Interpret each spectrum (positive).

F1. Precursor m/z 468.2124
81.070 (13, C6H9+), 119.086 (13, C9H11+), 147.117 (12, C11H15+), 253.195 (13, C19H25+), 271.107 (19, C15H15N2O3+), 287.139 (37, C16H19N2O3+), 288.145 (11, C13H22NO6+), 299.138 (30, C17H19N2O3+), 343.128 (22, C18H19N2O5+), 390.182 (12, C23H24N3O3+ (loss of C2H6O3)), 397.309 (15), 408.192 (41, C23H26N3O4+ (loss of C2H4O2)), 409.195 (13), 468.212 (100, C25H30N3O6+ precursor)
C25H30N3O6+; most likely C25H29N3O6 as [M+H]+. No structure assigned. RT = 3.9 min

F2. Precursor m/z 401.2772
81.070 (1, C6H9+), 90.977 (1), 95.086 (1, C7H11+), 153.091 (1, C9H13O2+), 383.266 (2, C22H36N2NaO2+ (loss of H2O)), 401.277 (100, C22H38N2NaO3+ precursor)
The ion is C22H38N2NaO3+. RT = 3.9 min.
Candidates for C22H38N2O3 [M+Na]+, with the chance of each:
CC(=O)NC1CCC2(C)CCC(C(C)C(=O)N3CCCCC3)C(O)C2C1C (0.19)
CC(C)NC(=O)C(C)C1CCC2(C)CCC(NC(=O)C3CC3)C(C)C2C1O (0.12)
CC1(C)CC2(CC(C)(C)N1)OC1(C=CCC(O)CCCCCCC1)NC2=O (in silico) (0.09)
other (0.60)

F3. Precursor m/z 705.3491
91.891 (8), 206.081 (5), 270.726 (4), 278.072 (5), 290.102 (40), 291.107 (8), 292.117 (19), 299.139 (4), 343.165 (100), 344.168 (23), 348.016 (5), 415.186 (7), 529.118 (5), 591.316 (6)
No annotation. RT = 4.0 min

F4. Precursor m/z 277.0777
67.055 (7, C5H7+), 80.948 (14), 90.977 (9), 91.892 (7), 97.065 (8), 157.049 (12), 165.070 (100, C13H9+), 166.073 (9), 171.138 (7), 199.031 (11, C13H8Cl+ (loss of C6H6)), 200.035 (7), 241.101 (15, C19H13+ (loss of HCl)), 242.109 (17, C19H14+•), 277.078 (81, C19H14Cl+ precursor)
The ion is C19H14Cl+. Class: Triphenyl compounds. RT = 4.0 min

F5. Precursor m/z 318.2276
81.070 (34, C6H9+), 83.086 (16, C6H11+), 95.086 (34, C7H11+), 97.065 (16, C6H9O+), 107.086 (22, C8H11+), 109.101 (39, C8H13+), 123.117 (15, C9H15+), 133.101 (17, C10H13+), 137.096 (17, C9H13O+), 139.075 (15, C8H11O2+), 201.164 (50, C15H21+), 219.174 (42, C15H23O+ (loss of CH9NO4)), 237.185 (100, C15H25O2+ (loss of CH7NO3)), 265.180 (35, C16H25O3+ (loss of 2 H2O + NH3))
C16H32NO5+; most likely C16H28O5 as [M+NH4]+. No structure assigned. RT = 4.1 min

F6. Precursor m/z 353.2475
81.070 (10, C6H9+), 107.086 (9, C8H11+), 145.101 (12, C11H13+), 147.117 (11, C11H15+), 159.117 (9, C12H15+), 197.133 (9, C15H17+), 199.149 (8, C15H19+), 225.164 (8, C17H21+), 243.138 (54, C16H19O2+), 271.169 (10, C18H23O2+ (loss of C6H10)), 307.242 (41, C23H31+ (loss of CH2O2)), 308.245 (14), 335.237 (24, C24H31O+ (loss of H2O)), 353.248 (100, C24H33O2+ precursor)
The ion is C24H33O2+. Class: Steroids and steroid derivatives. RT = 4.1 min

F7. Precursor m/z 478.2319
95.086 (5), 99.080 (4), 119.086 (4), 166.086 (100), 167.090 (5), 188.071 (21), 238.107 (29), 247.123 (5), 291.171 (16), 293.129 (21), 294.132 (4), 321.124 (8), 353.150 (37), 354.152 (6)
No annotation. RT = 4.2 min

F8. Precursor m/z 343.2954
79.054 (2), 81.070 (3), 89.060 (9), 95.086 (2), 107.085 (2), 109.065 (6, C7H9O+), 109.101 (3), 123.080 (3), 133.086 (6), 183.175 (2), 187.037 (17), 240.232 (100, C15H30NO+), 241.235 (16), 291.195 (6)
The ion is C19H39N2O3+. Class: Carboxylic acids and derivatives. RT = 4.3 min

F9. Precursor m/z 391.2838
95.085 (8, C7H11+), 105.070 (7, C8H9+), 107.086 (7, C8H11+), 119.086 (7, C9H11+), 133.101 (7, C10H13+), 145.101 (8, C11H13+), 149.023 (16), 159.117 (11, C12H15+), 161.132 (7, C12H17+), 213.164 (19, C16H21+), 337.252 (9, C24H33O+ (loss of 3 H2O)), 355.263 (100, C24H35O2+ (loss of 2 H2O)), 356.266 (29), 373.273 (8)
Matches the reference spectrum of cholic acid. Formula C24H40O5, ion [M+H-H2O]+, structure CC(CCC(=O)O)C1CCC2C3C(O)CC4CC(O)CCC4(C)C3CC(O)C12C. The spectrum does not separate it from 1beta,3alpha,7alpha-Trihydroxy-5beta-cholan-24-oic Acid (CC(CCC(=O)O)C1CCC2C3C(O)CC4CC(O)CC(O)C4(C)C3CCC12C). RT = 4.3 min

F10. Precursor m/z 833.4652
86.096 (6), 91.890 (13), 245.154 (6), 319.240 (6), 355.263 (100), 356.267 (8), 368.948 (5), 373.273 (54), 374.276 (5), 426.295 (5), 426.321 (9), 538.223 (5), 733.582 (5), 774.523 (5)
No annotation. RT = 4.4 min

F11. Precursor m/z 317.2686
55.055 (32, C4H7+), 69.070 (82, C5H9+), 81.070 (57, C6H9+), 83.086 (77, C6H11+), 95.086 (63, C7H11+), 97.101 (100, C7H13+), 109.101 (47, C8H13+), 111.117 (48, C8H15+), 121.101 (32, C9H13+), 135.117 (31, C10H15+), 147.117 (28, C11H15+), 149.133 (29, C11H17+), 245.226 (48), 263.237 (54, C18H31O+ (loss of 3 H2O))
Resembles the [M+H]+ spectrum of FA 18:1;O2 (m/z 315.2530); the precursor differs by +H2. (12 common, 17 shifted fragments) That gives C18H36O4 ([M+H]+). Treat the relationship as a lead only. RT = 4.5 min

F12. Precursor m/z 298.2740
67.055 (49, C5H7+), 69.070 (28, C5H9+), 81.070 (89, C6H9+), 83.086 (21, C6H11+), 93.070 (21, C7H9+), 95.086 (100, C7H11+), 109.101 (56, C8H13+), 121.101 (23, C9H13+), 123.117 (28, C9H15+), 135.117 (22, C10H15+), 147.117 (20, C11H15+), 261.221 (19), 279.232 (56), 280.235 (24)
The ion is C18H36NO2+. RT = 4.6 min

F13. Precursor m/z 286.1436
67.055 (14, C5H7+), 69.070 (21, C5H9+), 81.070 (28, C6H9+), 83.086 (16, C6H11+), 95.085 (32, C7H11+), 109.101 (18, C8H13+), 121.101 (18, C9H13+), 135.044 (14, C8H7O2+), 135.117 (15, C10H15+), 201.055 (100, C12H9O3+ (loss of C5H11N)), 208.883 (14), 268.263 (71), 269.267 (17), 286.144 (78, C17H20NO3+ precursor)
The ion is C17H20NO3+. RT = 4.7 min

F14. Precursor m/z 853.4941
69.034 (14, C4H5O+), 81.034 (7, C5H5O+), 85.029 (32, C4H5O2+), 97.028 (19, C5H5O2+), 103.039 (6, C4H7O3+), 109.029 (94, C6H5O2+), 109.101 (6, C8H13+), 127.039 (100, C6H7O3+), 128.043 (6), 169.050 (20, C8H9O4+), 187.060 (47, C8H11O5+), 229.070 (15, C10H13O6+), 247.081 (49, C10H15O7+), 248.085 (8)
C45H73O15+; most likely C45H72O15 as [M+H]+. No structure assigned. RT = 4.7 min

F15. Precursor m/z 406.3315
81.070 (6, C6H9+), 90.977 (6), 104.107 (6, C5H14NO+), 107.086 (4, C8H11+), 113.060 (100, C6H9O2+), 114.063 (6), 151.076 (5, C9H11O2+), 191.107 (10, C12H15O2+), 195.123 (6), 220.934 (5), 339.154 (5), 347.258 (23, C22H35O3+ (loss of C3H9N)), 348.261 (5), 406.331 (30, C25H44NO3+ precursor)
The ion is C25H44NO3+. RT = 4.8 min

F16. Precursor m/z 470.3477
60.081 (30, C3H10N+), 67.055 (9, C5H7+), 81.070 (10, C6H9+), 85.028 (100, C4H5O2+), 93.070 (10, C7H9+), 95.086 (9, C7H11+), 107.086 (9, C8H11+), 121.101 (26, C9H13+), 133.101 (6, C10H13+), 135.117 (16, C10H15+), 149.133 (9, C11H17+), 277.216 (18, C18H29O2+), 379.247 (8), 470.347 (50, C26H48NO6+ precursor)
acylcarnitine; CAR 19:2;O2; C26H47NO6; [M+H]+. RT = 4.8 min

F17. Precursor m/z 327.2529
67.055 (32, C5H7+), 71.086 (48, C5H11+), 81.070 (51, C6H9+), 95.086 (42, C7H11+), 98.984 (25), 99.080 (44, C6H11O+), 107.085 (25, C8H11+), 109.101 (30, C8H13+), 121.101 (24, C9H13+), 141.128 (57, C9H17O+), 163.112 (26, C11H15O+), 277.216 (60, C18H29O2+ (loss of CH6O2)), 295.226 (100, C18H31O3+ (loss of CH4O)), 296.230 (25)
C19H35O4+; most likely C19H34O4 as [M+H]+. No structure assigned. Class: Fatty Acyls. RT = 4.9 min.
Candidates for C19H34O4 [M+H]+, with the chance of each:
CCCCCC(=O)CCCC(=O)CCCCCCCC(=O)OC (in silico) (0.12)
other (0.88)

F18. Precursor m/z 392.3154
57.070 (10, C4H9+), 71.086 (16, C5H11+), 81.070 (3), 90.977 (5), 91.892 (3), 95.086 (6, C7H11+), 121.101 (3), 149.023 (100, C8H5O3+), 150.027 (17), 161.132 (4), 167.034 (8), 195.122 (4), 357.279 (9, C24H37O2+ (loss of H2O + NH3)), 358.282 (4)
The ion is C24H42NO3+. RT = 4.9 min

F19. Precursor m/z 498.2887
55.055 (6, C4H7+), 67.055 (9, C5H7+), 69.070 (8, C5H9+), 81.070 (16, C6H9+), 93.070 (9, C7H9+), 95.085 (13, C7H11+), 109.101 (7, C8H13+), 121.065 (6, C8H9O+), 121.101 (7, C9H13+), 126.022 (100, C2H8NO3S+), 135.117 (7, C10H15+), 137.060 (18, C8H9O2+), 177.091 (18, C11H13O2+), 191.107 (9, C12H15O2+)
C26H44NO6S+; most likely C26H43NO6S as [M+H]+. No structure assigned. RT = 5.0 min

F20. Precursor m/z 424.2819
84.081 (14, C5H10N+), 85.028 (9, C4H5O2+), 90.977 (27), 95.085 (7, C7H11+), 155.010 (11, C3H8O5P+), 220.935 (13), 252.268 (100, C17H34N+), 253.272 (15), 270.279 (43, C17H36NO+), 271.282 (13), 288.922 (9), 350.246 (6, C17H37NO4P+ (loss of C3H6O2)), 406.271 (18, C20H41NO5P+ (loss of H2O)), 424.282 (20, C20H43NO6P+ precursor)
Ion formula probably C20H43NO6P+. Class: Glycerophospholipids. RT = 5.2 min

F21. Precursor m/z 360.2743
81.070 (14, C6H9+), 95.085 (10, C7H11+), 109.101 (15, C8H13+), 121.101 (15, C9H13+), 153.091 (15, C9H13O2+), 167.107 (10, C10H15O2+), 217.143 (10, C11H21O4+), 257.189 (10, C18H25O+), 275.200 (48, C18H27O2+ (loss of CH11NO3)), 276.204 (10), 293.211 (100, C18H29O3+ (loss of CH9NO2)), 294.214 (23), 325.237 (46, C19H33O4+ (loss of H2O + NH3)), 326.240 (11)
The ion is C19H38NO5+. RT = 5.2 min

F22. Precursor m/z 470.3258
60.081 (6, C3H10N+), 67.055 (14, C5H7+), 79.054 (9, C6H7+), 81.070 (12, C6H9+), 85.028 (100, C4H5O2+), 91.054 (11, C7H7+), 93.070 (10, C7H9+), 95.085 (11, C7H11+), 105.070 (7, C8H9+), 117.070 (5, C9H9+), 119.086 (5, C9H11+), 121.101 (5, C9H13+), 131.086 (7, C10H11+), 470.326 (17, C29H44NO4+ precursor)
The ion is C29H44NO4+. Class: Fatty Acyls. RT = 5.2 min

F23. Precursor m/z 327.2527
67.055 (58, C5H7+), 79.054 (49, C6H7+), 81.070 (100, C6H9+), 83.086 (45, C6H11+), 93.070 (76, C7H9+), 95.085 (96, C7H11+), 107.086 (69, C8H11+), 109.101 (60, C8H13+), 121.101 (80, C9H13+), 135.117 (60, C10H15+), 147.117 (44, C11H15+), 149.133 (53, C11H17+), 173.133 (62, C13H17+), 310.310 (68)
C19H35O4+; most likely C19H34O4 as [M+H]+. No structure assigned. RT = 5.3 min

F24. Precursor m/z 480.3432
60.081 (7, C3H10N+), 69.070 (9, C5H9+), 81.070 (12, C6H9+), 86.096 (51, C5H12N+), 95.086 (10, C7H11+), 104.107 (100, C5H14NO+), 105.111 (6), 125.000 (24, C2H6O4P+), 165.091 (30, C10H13O2+), 166.095 (7), 181.026 (17, C5H10O5P+), 184.074 (25, C5H15NO4P+), 240.100 (11, C8H19NO5P+), 480.343 (30, C24H51NO6P+ precursor)
C24H51NO6P+; most likely C24H50NO6P as [M+H]+. No structure assigned. RT = 5.4 min

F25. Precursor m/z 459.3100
81.070 (31, C6H9+), 95.085 (18, C7H11+), 107.086 (29, C8H11+), 109.101 (21, C8H13+), 119.086 (62, C9H11+), 121.101 (17, C9H13+), 135.081 (19, C9H11O+), 135.117 (29, C10H15+), 151.075 (100, C9H11O2+), 159.117 (18, C12H15+), 165.091 (41, C10H13O2+), 167.070 (54, C9H11O3+), 191.107 (47, C12H15O2+), 201.164 (19, C15H21+)
Ion formula probably C28H43O5+. This ion alone may not settle the call. RT = 5.5 min

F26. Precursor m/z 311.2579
67.055 (57, C5H7+), 69.070 (24, C5H9+), 71.086 (100, C5H11+), 81.070 (90, C6H9+), 85.101 (47, C6H13+), 95.086 (83, C7H11+), 99.080 (77, C6H11O+), 109.101 (40, C8H13+), 113.096 (48, C7H13O+), 121.101 (27, C9H13+), 147.117 (45, C11H15+), 243.210 (26, C18H27+ (loss of CH8O3)), 261.221 (31, C18H29O+ (loss of CH6O2)), 279.232 (90, C18H31O2+ (loss of CH4O))
The ion is C19H35O3+. RT = 5.5 min

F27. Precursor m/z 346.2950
67.055 (25, C5H7+), 71.086 (29, C5H11+), 81.070 (46, C6H9+), 85.101 (26, C6H13+), 90.977 (20), 95.085 (57, C7H11+), 99.080 (27, C6H11O+), 109.101 (33, C8H13+), 113.096 (32, C7H13O+), 147.117 (22, C11H15+), 261.221 (23, C18H29O+ (loss of CH11NO3)), 279.232 (100, C18H31O2+ (loss of CH9NO2)), 280.235 (23), 293.247 (25, C19H33O2+ (loss of 2 H2O + NH3))
C19H40NO4+; most likely C19H36O4 as [M+NH4]+. No structure assigned. RT = 5.5 min

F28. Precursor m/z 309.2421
67.055 (23, C5H7+), 81.070 (37, C6H9+), 90.977 (35), 93.070 (35, C7H9+), 95.086 (26, C7H11+), 107.086 (26, C8H11+), 121.101 (67, C9H13+), 135.117 (55, C10H15+), 147.117 (19, C11H15+), 149.132 (20, C11H17+), 259.206 (19, C18H27O+ (loss of CH6O2)), 277.216 (100, C18H29O2+ (loss of CH4O)), 278.220 (19), 309.242 (46, C19H33O3+ precursor)
The ion is C19H33O3+. Class: Fatty Acyls. RT = 5.8 min

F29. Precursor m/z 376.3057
90.977 (9), 95.086 (9, C7H11+), 107.086 (8, C8H11+), 121.101 (22, C9H13+), 129.018 (23, C5H5O4+), 135.117 (21, C10H15+), 149.133 (9, C11H17+), 185.081 (18, C9H13O4+), 259.205 (10, C18H27O+), 277.216 (100, C18H29O2+ (loss of C2H13NO3)), 278.219 (22), 309.242 (80, C19H33O3+ (loss of CH9NO2)), 310.245 (17), 341.268 (9, C20H37O4+ (loss of H2O + NH3))
C20H42NO5+; most likely C20H38O5 as [M+NH4]+. No structure assigned. Class: Fatty Acyls. RT = 5.8 min.
Candidates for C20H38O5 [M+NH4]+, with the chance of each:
9,10-dimethoxy-13-hydroxy-11-octadecenoic acid, CCCCCC(O)C=CC(OC)C(CCCCCCCC(=O)O)OC (0.10)
9,12-dimethoxy-13-hydroxy-10-octadecenoic acid, CCCCCC(O)C(C=CC(CCCCCCCC(=O)O)OC)OC (0.03)
other (0.87)

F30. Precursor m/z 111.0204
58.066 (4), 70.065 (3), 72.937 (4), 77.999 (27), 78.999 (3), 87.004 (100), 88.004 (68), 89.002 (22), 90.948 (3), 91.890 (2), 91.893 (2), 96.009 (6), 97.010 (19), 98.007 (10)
Unknown. RT = 6.0 min

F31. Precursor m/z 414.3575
64.978 (5), 86.096 (95, C5H12N+), 87.100 (3), 90.977 (19), 107.085 (4, C8H11+), 119.086 (33), 121.065 (5), 121.101 (3, C9H13+), 132.102 (100, C6H14NO2+), 133.106 (5), 158.964 (6), 271.155 (4), 350.341 (4, C23H44NO+ (loss of CH2O2 + H2O)), 396.347 (11, C24H46NO3+ (loss of H2O))
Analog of 3-hydroxyhexadecanoyl leucine (CCCCCCCCCCCCCC(O)CC(=O)NC(CC(C)C)C(=O)O); mass difference +28.0313, +C2H4. (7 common, 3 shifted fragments) Formula C24H47NO4, [M+H]+. The link is tentative. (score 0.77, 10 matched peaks). RT = 6.0 min

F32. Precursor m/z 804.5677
57.070 (24, C4H9+), 71.086 (20, C5H11+), 73.065 (6, C4H9O+), 85.101 (22, C6H13+), 87.044 (18, C4H7O2+), 89.060 (46, C4H9O2+), 91.892 (7), 103.039 (100, C4H7O3+), 103.075 (6, C5H11O2+), 117.091 (8, C6H13O2+), 131.070 (5, C6H11O3+), 133.086 (17, C6H13O3+), 147.065 (12, C6H11O4+), 177.113 (4, C8H17O4+)
C39H82NO15+; most likely C39H78O15 as [M+NH4]+. No structure assigned. RT = 6.2 min.
Candidates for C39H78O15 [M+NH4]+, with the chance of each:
CCCCCCCCCCCCCOCCOCCOCCOCCOCCOCCOCCOCCOCCOCCOCCOCCOCC(=O)O (0.44)
CCCCCCCCCCCCCOC(=O)COCCOCCOCCOCCOCCOCCOCCOCCOCCOCCOCCOCCO (in silico) (0.03)
CCCCCCCCCCCCOCCOCCOCCOCCOCCOCCOCCOCCOCCOCCOCCOCCOCC(=O)OC (0.03)
other (0.50)

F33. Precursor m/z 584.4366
57.070 (33, C4H9+), 59.050 (12, C3H7O+), 71.086 (26, C5H11+), 73.065 (7, C4H9O+), 85.101 (16, C6H13+), 87.044 (20, C4H7O2+), 89.060 (48, C4H9O2+), 97.101 (6, C7H13+), 103.039 (100, C4H7O3+), 103.075 (14, C5H11O2+), 117.091 (7, C6H13O2+), 133.086 (20, C6H13O3+), 147.065 (9, C6H11O4+), 147.102 (7, C7H15O3+)
C29H62NO10+; most likely C29H58O10 as [M+NH4]+. No structure assigned. Class: Carboxylic acids and derivatives. RT = 6.3 min.
Candidates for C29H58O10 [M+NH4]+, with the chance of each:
CCCCCCCCCCCCCOCCOCCOCCOCCOCCOCCOCCOCC(=O)O (0.50)
other (0.50)

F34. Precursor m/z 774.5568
57.070 (32, C4H9+), 59.050 (7, C3H7O+), 71.086 (26, C5H11+), 73.065 (7, C4H9O+), 85.101 (16, C6H13+), 87.044 (17, C4H7O2+), 89.060 (47, C4H9O2+), 97.101 (8, C7H13+), 103.039 (100, C4H7O3+), 117.091 (11, C6H13O2+), 131.071 (6, C6H11O3+), 133.086 (18, C6H13O3+), 147.066 (5, C6H11O4+), 177.113 (5, C8H17O4+)
C38H80NO14+; most likely C38H76O14 as [M+NH4]+. No structure assigned. Class: Carboxylic acids and derivatives. RT = 6.5 min.
Candidates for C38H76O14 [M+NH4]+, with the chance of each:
CCCCCCCCCCCCCCOCCOCCOCCOCCOCCOCCOCCOCCOCCOCCOCCOCC(=O)O (0.30)
CCCCCCCCCCOCCOCCOCCOCCOCCOCCOCCOCCOCCOCCOCCOCC(=O)OC(C)(C)C (0.05)
CCCCCCCCCCCCCCOCCOCCOC(=O)COCCOCCOCCOCCOCCOCCOCCOCCOCCO (in silico) (0.04)
other (0.61)

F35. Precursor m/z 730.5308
57.070 (18, C4H9+), 59.050 (6, C3H7O+), 69.070 (8, C5H9+), 71.086 (24, C5H11+), 73.065 (11, C4H9O+), 85.101 (18, C6H13+), 87.044 (15, C4H7O2+), 89.060 (42, C4H9O2+), 91.891 (10), 103.039 (100, C4H7O3+), 117.091 (6, C6H13O2+), 133.086 (20, C6H13O3+), 147.065 (10, C6H11O4+), 177.112 (9, C8H17O4+)
C36H76NO13+; most likely C36H72O13 as [M+NH4]+. No structure assigned. Class: Carboxylic acids and derivatives. RT = 6.5 min.
Candidates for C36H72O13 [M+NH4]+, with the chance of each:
CCCCCCCCCCCCCCOCCOCCOCCOCCOCCOCCOCCOCCOCCOCCOCC(=O)O (0.30)
CCCCCCCCCCOCCOCCOCCOCCOCCOCCOCCOCCOCCOCCOCC(=O)OC(C)(C)C (0.14)
other (0.56)

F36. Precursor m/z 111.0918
54.034 (5, C3H4N+ (loss of C3H7N)), 68.050 (16, C4H6N+ (loss of C2H5N)), 69.045 (25, C3H5N2+ (loss of C3H6)), 70.053 (6), 70.065 (37, C4H8N+ (loss of C2H3N)), 71.061 (25, C3H7N2+ (loss of C3H4)), 83.060 (10, C4H7N2+ (loss of C2H4)), 85.076 (8, C4H9N2+ (loss of C2H2)), 88.004 (34), 89.002 (13), 94.065 (5, C6H8N+ (loss of NH3)), 95.060 (12, C5H7N2+ (loss of CH4)), 97.010 (9), 111.092 (100, C6H11N2+ precursor)
The ion is C6H11N2+. RT = 8.1 min

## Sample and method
Species: Homo sapiens
MS platform: Q Exactive
Study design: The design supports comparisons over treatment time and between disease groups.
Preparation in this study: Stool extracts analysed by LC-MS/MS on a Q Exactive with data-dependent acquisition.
Sample: material: feces; time: week 15; clinical group: ulcerative colitis
Title: Untargeted Metabolomics Samples UCSD
Tags: untargeted metabolomics, LCMS
